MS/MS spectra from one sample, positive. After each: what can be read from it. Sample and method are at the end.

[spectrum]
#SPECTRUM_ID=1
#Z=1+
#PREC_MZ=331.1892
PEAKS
55.053 <86> (C4H7+)
57.033 <61> (C3H5O+)
71.049 <57> (C4H7O+)
79.053 <78> (C6H7+)
81.070 <53> (C6H9+)
91.055 <32> (C7H7+)
93.070 <71> (C7H9+)
95.048 <75> (C6H7O+)
95.085 <62> (C7H11+)
109.100 <70>
119.084 <43>
121.064 <40>
133.102 <71>
135.080 <36> (C9H11O+ (loss of C11H16O3))
142.075 <47>
151.108 <34>
154.077 <34> (C12H10+•)
157.100 <93>
159.078 <60>
167.083 <48>
169.105 <32>
170.108 <36>
173.095 <44> (C12H13O+ (loss of C8H14O3))
175.113 <53>
183.116 <77>
185.131 <33>
187.076 <52> (C12H11O2+ (loss of C8H16O2))
187.112 <66> (C13H15O+ (loss of C7H12O3))
189.088 <58>
197.128 <40>
199.112 <100> (C14H15O+ (loss of C6H12O3))
211.148 <53> (C16H19+ (loss of C4H8O4))
213.127 <53> (C15H17O+ (loss of C5H10O3))
224.117 <46>
229.160 <59> (C16H21O+ (loss of C4H6O3))
255.140 <37>
Annotation: Ion formula C20H27O4+; adduct and structure open. Estimated probability 0.97. RT = 4.5 min

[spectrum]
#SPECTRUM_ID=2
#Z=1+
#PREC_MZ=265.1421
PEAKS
67.052 <48>
69.033 <32> (C4H5O+ (loss of C11H16O3))
81.071 <37>
95.085 <41> (C7H11+ (loss of C8H10O4))
107.084 <25>
115.054 <14> (C9H7+ (loss of C6H14O4))
117.069 <26> (C9H9+ (loss of C6H12O4))
119.048 <79> (C8H7O+ (loss of C7H14O3))
119.086 <100> (C9H11+ (loss of C6H10O4))
121.064 <25> (C8H9O+ (loss of C7H12O3))
130.079 <61> (C10H10+•)
131.058 <13>
131.086 <43> (C10H11+ (loss of C5H10O4))
134.106 <22>
135.079 <56>
142.077 <46> (C11H10+•)
143.085 <41> (C11H11+ (loss of C4H10O4))
145.102 <16> (C11H13+ (loss of C4H8O4))
147.117 <22> (C11H15+ (loss of C4H6O4))
155.085 <34> (C12H11+ (loss of C3H10O4))
159.079 <25>
159.119 <45>
161.093 <26>
163.109 <17>
168.091 <17>
170.071 <19>
173.132 <75> (C13H17+ (loss of C2H4O4))
175.075 <50> (C11H11O2+ (loss of C4H10O2))
183.114 <13>
185.098 <19>
191.106 <28>
193.101 <72> (C15H13+ (loss of H8O4))
199.076 <36> (C13H11O2+ (loss of C2H10O2))
201.125 <26>
203.106 <15> (C13H15O2+ (loss of C2H6O2))
211.111 <20> (C15H15O+ (loss of 3 H2O))
Annotation: Ion formula C15H21O4+; adduct and structure open. Estimated probability 1.00. RT = 4.7 min

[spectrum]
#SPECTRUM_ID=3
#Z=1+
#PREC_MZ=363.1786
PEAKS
57.033 <46> (C3H5O+)
69.033 <18> (C4H5O+)
83.047 <19>
97.030 <28>
105.070 <17> (C8H9+)
109.102 <18> (C8H13+)
117.072 <16>
123.044 <28> (C7H7O2+)
135.116 <17> (C10H15+)
137.057 <16>
139.038 <21> (C7H7O3+)
149.095 <22>
149.133 <19> (C11H17+)
163.112 <98> (C11H15O+)
175.077 <22>
177.128 <48> (C12H17O+ (loss of C8H10O5))
196.125 <23> (C15H16+•)
201.126 <30>
213.126 <30>
220.126 <17>
223.109 <44>
225.125 <20>
229.121 <25>
243.139 <56> (C16H19O2+ (loss of C4H8O4))
253.158 <22> (C18H21O+ (loss of C2H6O5))
257.116 <30>
259.095 <29> (C15H15O4+ (loss of C5H12O2))
263.144 <34> (C19H19O+ (loss of CH8O5))
267.140 <31>
271.171 <35>
275.163 <26>
281.155 <64> (C19H21O2+ (loss of CH6O4))
289.143 <100> (C17H21O4+ (loss of C3H6O2))
291.136 <20>
299.166 <33>
345.169 <38> (C20H25O5+ (loss of H2O))
Annotation: Ion formula C20H27O6+; adduct and structure open. Estimated probability 0.99. RT = 5.2 min

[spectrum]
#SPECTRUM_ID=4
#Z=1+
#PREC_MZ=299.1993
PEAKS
55.055 <40> (C4H7+)
67.055 <48> (C5H7+)
69.071 <47> (C5H9+)
79.055 <78> (C6H7+)
81.070 <66> (C6H9+)
91.054 <44> (C7H7+)
93.070 <73> (C7H9+)
95.086 <35> (C7H11+)
105.070 <100> (C8H9+ (loss of C12H18O2))
107.049 <56> (C7H7O+ (loss of C13H20O))
107.086 <39> (C8H11+ (loss of C12H16O2))
119.085 <37> (C9H11+ (loss of C11H16O2))
131.086 <21> (C10H11+ (loss of C10H16O2))
133.101 <38> (C10H13+ (loss of C10H14O2))
143.085 <51> (C11H11+ (loss of C9H16O2))
145.102 <63> (C11H13+ (loss of C9H14O2))
155.085 <42> (C12H11+ (loss of C8H16O2))
157.102 <47> (C12H13+ (loss of C8H14O2))
159.081 <23> (C11H11O+ (loss of C9H16O))
159.117 <33> (C12H15+ (loss of C8H12O2))
161.096 <22> (C11H13O+ (loss of C9H14O))
169.102 <53> (C13H13+ (loss of C7H14O2))
170.109 <30> (C13H14+•)
171.117 <21> (C13H15+ (loss of C7H12O2))
173.096 <28> (C12H13O+ (loss of C8H14O))
181.102 <43> (C14H13+ (loss of C6H14O2))
182.110 <38> (C14H14+•)
183.117 <61> (C14H15+ (loss of C6H12O2))
185.132 <45> (C14H17+ (loss of C6H10O2))
187.112 <34> (C13H15O+ (loss of C7H12O))
189.092 <53> (C12H13O2+ (loss of C8H14))
195.117 <25> (C15H15+ (loss of C5H12O2))
196.125 <50> (C15H16+•)
197.133 <43> (C15H17+ (loss of C5H10O2))
211.148 <85> (C16H19+ (loss of C4H8O2))
253.158 <30> (C18H21O+ (loss of C2H6O))
Annotation: Ion formula C20H27O2+; adduct and structure open. Estimated probability 1.00. RT = 5.7 min

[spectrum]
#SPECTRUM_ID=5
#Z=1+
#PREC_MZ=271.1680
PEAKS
55.054 <18> (C4H7+)
57.070 <13> (C4H9+)
69.034 <16> (C4H5O+)
69.070 <20> (C5H9+)
79.055 <40> (C6H7+ (loss of C12H16O2))
105.070 <21> (C8H9+ (loss of C10H14O2))
107.048 <24> (C7H7O+ (loss of C11H16O))
119.086 <16> (C9H11+ (loss of C9H12O2))
129.070 <21> (C10H9+ (loss of C8H14O2))
131.085 <12> (C10H11+ (loss of C8H12O2))
141.069 <15> (C11H9+ (loss of C7H14O2))
142.077 <25> (C11H10+•)
143.085 <22> (C11H11+ (loss of C7H12O2))
155.085 <37> (C12H11+ (loss of C6H12O2))
156.093 <26> (C12H12+•)
157.101 <28> (C12H13+ (loss of C6H10O2))
165.070 <17>
166.076 <14>
167.086 <30> (C13H11+ (loss of C5H12O2))
168.094 <24> (C13H12+•)
169.102 <48> (C13H13+ (loss of C5H10O2))
170.109 <70> (C13H14+•)
171.117 <14> (C13H15+ (loss of C5H8O2))
180.093 <17> (C14H12+•)
181.102 <100> (C14H13+ (loss of C4H10O2))
182.108 <23> (C14H14+•)
183.116 <58> (C14H15+ (loss of C4H8O2))
185.133 <33> (C14H17+ (loss of C4H6O2))
187.112 <14> (C13H15O+ (loss of C5H8O))
195.118 <47> (C15H15+ (loss of C3H8O2))
196.125 <72> (C15H16+•)
197.132 <31> (C15H17+ (loss of C3H6O2))
211.148 <60> (C16H19+ (loss of C2H4O2))
220.125 <15> (C17H16+•)
223.113 <21> (C16H15O+ (loss of C2H8O))
253.161 <15>
Annotation: Ion formula C18H23O2+; adduct and structure open. Estimated probability 1.00. RT = 5.8 min

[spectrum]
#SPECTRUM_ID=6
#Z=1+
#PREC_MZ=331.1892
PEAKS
55.018 <36> (C3H3O+)
55.055 <57> (C4H7+)
67.055 <68> (C5H7+)
69.034 <100> (C4H5O+)
69.070 <46> (C5H9+)
77.040 <50>
79.055 <37> (C6H7+)
81.070 <97> (C6H9+)
91.054 <69> (C7H7+)
93.071 <86> (C7H9+)
95.086 <59> (C7H11+)
97.066 <32>
105.070 <39> (C8H9+)
107.086 <70> (C8H11+)
109.065 <98> (C7H9O+)
111.080 <47> (C7H11O+)
117.070 <43> (C9H9+)
119.086 <55> (C9H11+)
123.081 <38> (C8H11O+)
131.086 <80> (C10H11+)
133.101 <34> (C10H13+ (loss of C10H14O4))
135.080 <74> (C9H11O+ (loss of C11H16O3))
137.096 <37> (C9H13O+ (loss of C11H14O3))
143.086 <52> (C11H11+ (loss of C9H16O4))
149.096 <36> (C10H13O+ (loss of C10H14O3))
157.101 <33> (C12H13+ (loss of C8H14O4))
159.081 <63> (C11H11O+ (loss of C9H16O3))
161.096 <62> (C11H13O+ (loss of C9H14O3))
171.114 <35>
172.088 <32> (C12H12O+•)
173.095 <56> (C12H13O+ (loss of C8H14O3))
175.075 <33> (C11H11O2+ (loss of C9H16O2))
177.089 <37>
193.100 <44>
225.130 <32>
227.141 <36>
Annotation: Ion formula C20H27O4+; adduct and structure open. Estimated probability 1.00. RT = 6.2 min

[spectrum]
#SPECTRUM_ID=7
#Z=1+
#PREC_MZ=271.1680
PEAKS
69.069 <14> (C5H9+)
79.055 <43> (C6H7+ (loss of C12H16O2))
81.069 <15>
93.069 <12>
107.049 <18> (C7H7O+ (loss of C11H16O))
133.101 <14> (C10H13+ (loss of C8H10O2))
141.069 <27> (C11H9+ (loss of C7H14O2))
142.076 <22>
143.084 <22>
145.064 <24>
145.099 <17>
155.087 <13>
156.089 <11>
157.064 <12> (C11H9O+ (loss of C7H14O))
157.102 <21> (C12H13+ (loss of C6H10O2))
159.081 <14> (C11H11O+ (loss of C7H12O))
159.116 <16>
167.085 <21> (C13H11+ (loss of C5H12O2))
169.100 <35> (C13H13+ (loss of C5H10O2))
170.109 <63> (C13H14+•)
171.081 <14> (C12H11O+ (loss of C6H12O))
171.118 <17> (C13H15+ (loss of C5H8O2))
173.094 <10>
181.064 <12>
181.101 <58> (C14H13+ (loss of C4H10O2))
182.109 <10> (C14H14+•)
183.118 <19> (C14H15+ (loss of C4H8O2))
185.133 <20> (C14H17+ (loss of C4H6O2))
195.117 <36> (C15H15+ (loss of C3H8O2))
196.125 <100> (C15H16+•)
205.101 <18> (C16H13+ (loss of C2H10O2))
210.104 <15> (C15H14O+•)
211.149 <27>
223.111 <25> (C16H15O+ (loss of C2H8O))
238.135 <15> (C17H18O+•)
271.167 <14> (C18H23O2+ precursor)
Annotation: Ion formula C18H23O2+; adduct and structure open. Estimated probability 1.00. RT = 6.8 min

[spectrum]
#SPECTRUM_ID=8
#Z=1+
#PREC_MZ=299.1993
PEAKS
55.054 <53> (C4H7+)
67.055 <36> (C5H7+)
69.070 <71> (C5H9+)
77.039 <28> (C6H5+)
79.054 <100> (C6H7+)
81.070 <41> (C6H9+)
83.049 <31> (C5H7O+)
91.054 <46> (C7H7+)
93.070 <52> (C7H9+)
105.070 <58> (C8H9+ (loss of C12H18O2))
107.049 <54> (C7H7O+ (loss of C13H20O))
107.085 <60> (C8H11+ (loss of C12H16O2))
119.085 <49> (C9H11+ (loss of C11H16O2))
121.100 <31>
129.069 <21>
131.084 <42>
133.101 <26> (C10H13+ (loss of C10H14O2))
143.085 <36> (C11H11+ (loss of C9H16O2))
145.102 <30> (C11H13+ (loss of C9H14O2))
155.085 <30> (C12H11+ (loss of C8H16O2))
157.101 <44> (C12H13+ (loss of C8H14O2))
161.096 <24> (C11H13O+ (loss of C9H14O))
167.086 <37> (C13H11+ (loss of C7H16O2))
169.101 <67> (C13H13+ (loss of C7H14O2))
171.117 <22> (C13H15+ (loss of C7H12O2))
173.096 <21> (C12H13O+ (loss of C8H14O))
181.100 <34> (C14H13+ (loss of C6H14O2))
182.109 <24> (C14H14+•)
183.117 <52> (C14H15+ (loss of C6H12O2))
185.132 <64> (C14H17+ (loss of C6H10O2))
189.090 <44> (C12H13O2+ (loss of C8H14))
196.124 <54> (C15H16+•)
197.132 <29>
211.148 <51> (C16H19+ (loss of C4H8O2))
229.122 <29> (C15H17O2+ (loss of C5H10))
238.134 <21>
Annotation: Ion formula C20H27O2+; adduct and structure open. Estimated probability 1.00. RT = 6.9 min

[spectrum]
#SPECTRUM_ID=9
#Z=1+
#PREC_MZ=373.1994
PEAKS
55.055 <16> (C4H7+)
57.034 <24> (C3H5O+)
69.070 <20> (C5H9+)
83.049 <18> (C5H7O+)
95.085 <16> (C7H11+)
107.085 <13> (C8H11+)
109.101 <14> (C8H13+)
119.085 <15> (C9H11+)
145.101 <17> (C11H13+)
147.082 <13>
157.100 <18>
159.081 <15> (C11H11O+)
169.101 <24> (C13H13+)
173.094 <16>
179.085 <15> (C14H11+ (loss of C8H18O5))
183.115 <15>
185.095 <14> (C13H13O+ (loss of C9H16O4))
191.105 <15>
196.126 <16>
197.097 <11> (C14H13O+ (loss of C8H16O4))
197.132 <26> (C15H17+ (loss of C7H12O5))
201.127 <11> (C14H17O+ (loss of C8H12O4))
209.132 <18> (C16H17+ (loss of C6H12O5))
211.149 <28> (C16H19+ (loss of C6H10O5))
215.107 <13> (C14H15O2+ (loss of C8H14O3))
229.122 <23> (C15H17O2+ (loss of C7H12O3))
229.158 <24> (C16H21O+ (loss of C6H8O4))
234.139 <16> (C18H18+•)
237.128 <25> (C17H17O+ (loss of C5H12O4))
239.143 <27> (C17H19O+ (loss of C5H10O4))
275.164 <100> (C17H23O3+ (loss of C5H6O2))
277.158 <15> (C20H21O+ (loss of C2H8O4))
280.145 <11> (C19H20O2+•)
295.169 <37> (C20H23O2+ (loss of C2H6O3))
313.179 <46> (C20H25O3+ (loss of C2H4O2))
331.192 <14> (C20H27O4+ (loss of C2H2O))
Annotation: Ion formula C22H29O5+; adduct and structure open. Estimated probability 0.99. RT = 7.2 min

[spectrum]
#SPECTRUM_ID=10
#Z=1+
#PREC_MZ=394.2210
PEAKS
67.055 <16> (C5H7+)
69.070 <47> (C5H9+)
95.086 <39> (C7H11+)
109.102 <17> (C8H13+)
119.086 <31> (C9H11+)
133.100 <19> (C10H13+)
157.102 <30> (C12H13+)
159.116 <14> (C12H15+)
171.082 <18>
173.096 <26> (C12H13O+)
183.117 <18> (C14H15+)
187.111 <19> (C13H15O+)
189.091 <18> (C12H13O2+)
197.096 <15> (C14H13O+ (loss of C7H19NO5))
197.132 <20> (C15H17+ (loss of C6H15NO6))
201.091 <23> (C13H13O2+ (loss of C8H19NO4))
207.117 <15> (C16H15+ (loss of C5H17NO6))
211.112 <33> (C15H15O+ (loss of C6H17NO5))
211.147 <25> (C16H19+ (loss of C5H13NO6))
225.127 <42>
227.143 <38> (C16H19O+ (loss of C5H13NO5))
229.122 <15> (C15H17O2+ (loss of C6H15NO4))
229.159 <46> (C16H21O+ (loss of C5H11NO5))
237.127 <18>
239.107 <18>
239.143 <22>
239.179 <19> (C18H23+ (loss of C3H9NO6))
249.164 <17> (C19H21+ (loss of C2H11NO6))
252.152 <14> (C18H20O+•)
255.139 <30>
257.153 <27> (C17H21O2+ (loss of C4H11NO4))
267.175 <100> (C19H23O+ (loss of C2H9NO5))
275.163 <28> (C17H23O3+ (loss of C4H9NO3))
285.186 <23> (C19H25O2+ (loss of C2H7NO4))
295.170 <24> (C20H23O2+ (loss of CH9NO4))
313.180 <28> (C20H25O3+ (loss of CH7NO3))
Annotation: Likely formula C21H28O6 ([M+NH4]+, ion C21H32NO6+). Estimated probability 0.96. RT = 7.3 min.
Candidates for C21H28O6 [M+NH4]+, with the chance of each: CC(C)C1=C(O)C2=C(C(=O)C1=O)C1(C)CCCC(C)(C)C1C(O)C2OC=O, p=0.10 | other, p=0.90

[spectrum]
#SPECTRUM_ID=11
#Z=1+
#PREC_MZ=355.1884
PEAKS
55.054 <15> (C4H7+)
69.070 <26> (C5H9+)
85.065 <23> (C5H9O+)
155.085 <20> (C12H11+)
167.086 <25> (C13H11+ (loss of C9H16O4))
168.093 <16> (C13H12+•)
169.101 <88> (C13H13+ (loss of C9H14O4))
170.107 <14>
179.086 <33> (C14H11+ (loss of C8H16O4))
181.101 <28> (C14H13+ (loss of C8H14O4))
183.117 <33> (C14H15+ (loss of C8H12O4))
192.093 <14> (C15H12+•)
194.109 <33> (C15H14+•)
195.116 <16>
196.125 <48> (C15H16+•)
197.096 <38> (C14H13O+ (loss of C8H14O3))
206.109 <18> (C16H14+•)
207.116 <39> (C16H15+ (loss of C6H12O4))
209.132 <46> (C16H17+ (loss of C6H10O4))
211.111 <19> (C15H15O+ (loss of C7H12O3))
211.148 <100> (C16H19+ (loss of C6H8O4))
219.117 <19> (C17H15+ (loss of C5H12O4))
221.132 <18> (C17H17+ (loss of C5H10O4))
234.140 <26> (C18H18+•)
235.111 <41> (C17H15O+ (loss of C5H12O3))
237.127 <88> (C17H17O+ (loss of C5H10O3))
239.143 <56> (C17H19O+ (loss of C5H8O3))
249.164 <44> (C19H21+ (loss of C3H6O4))
262.136 <17> (C19H18O+•)
265.127 <14>
267.174 <20> (C19H23O+ (loss of C3H4O3))
277.158 <48> (C20H21O+ (loss of C2H6O3))
280.147 <31>
295.169 <97> (C20H23O2+ (loss of C2H4O2))
298.158 <24>
313.180 <14> (C20H25O3+ (loss of C2H2O))
Annotation: Ion formula C22H27O4+; adduct and structure open. Estimated probability 0.99. RT = 7.4 min

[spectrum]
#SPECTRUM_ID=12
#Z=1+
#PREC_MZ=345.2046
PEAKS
55.054 <17> (C4H7+)
67.055 <36> (C5H7+)
69.034 <20> (C4H5O+)
69.070 <72> (C5H9+)
79.054 <42> (C6H7+)
81.070 <25> (C6H9+)
83.049 <18> (C5H7O+)
95.085 <30> (C7H11+)
105.070 <33> (C8H9+)
107.050 <43> (C7H7O+)
107.085 <46> (C8H11+)
109.102 <23> (C8H13+)
119.085 <68> (C9H11+)
121.102 <31> (C9H13+)
123.081 <35> (C8H11O+)
131.085 <18> (C10H11+)
143.086 <23> (C11H11+)
145.100 <26>
157.100 <30>
167.086 <22> (C13H11+ (loss of C8H18O4))
169.101 <56> (C13H13+ (loss of C8H16O4))
173.095 <25>
187.109 <26>
197.132 <29> (C15H17+ (loss of C6H12O4))
199.112 <19> (C14H15O+ (loss of C7H14O3))
201.089 <31>
207.117 <23>
208.124 <17> (C16H16+•)
211.149 <50>
213.128 <100> (C15H17O+ (loss of C6H12O3))
227.109 <16>
231.136 <18>
239.146 <16>
253.195 <17> (C19H25+ (loss of C2H4O4))
269.118 <16>
281.187 <15>
Annotation: Likely formula C21H28O4 ([M+H]+, ion C21H29O4+). Estimated probability 0.83. RT = 7.8 min

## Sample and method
Species: Sandwithia guyanensis
Mass spectrometer: 6520 Quadrupole Time-of-Flight LC/MS
Preparation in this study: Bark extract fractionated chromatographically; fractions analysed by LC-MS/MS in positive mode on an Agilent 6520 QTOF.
Sample: material: bark; fraction: F14
Data set: Sandwithia guyanensis extract and fractions
Keywords: Sandwithia, Euphorbiaceae
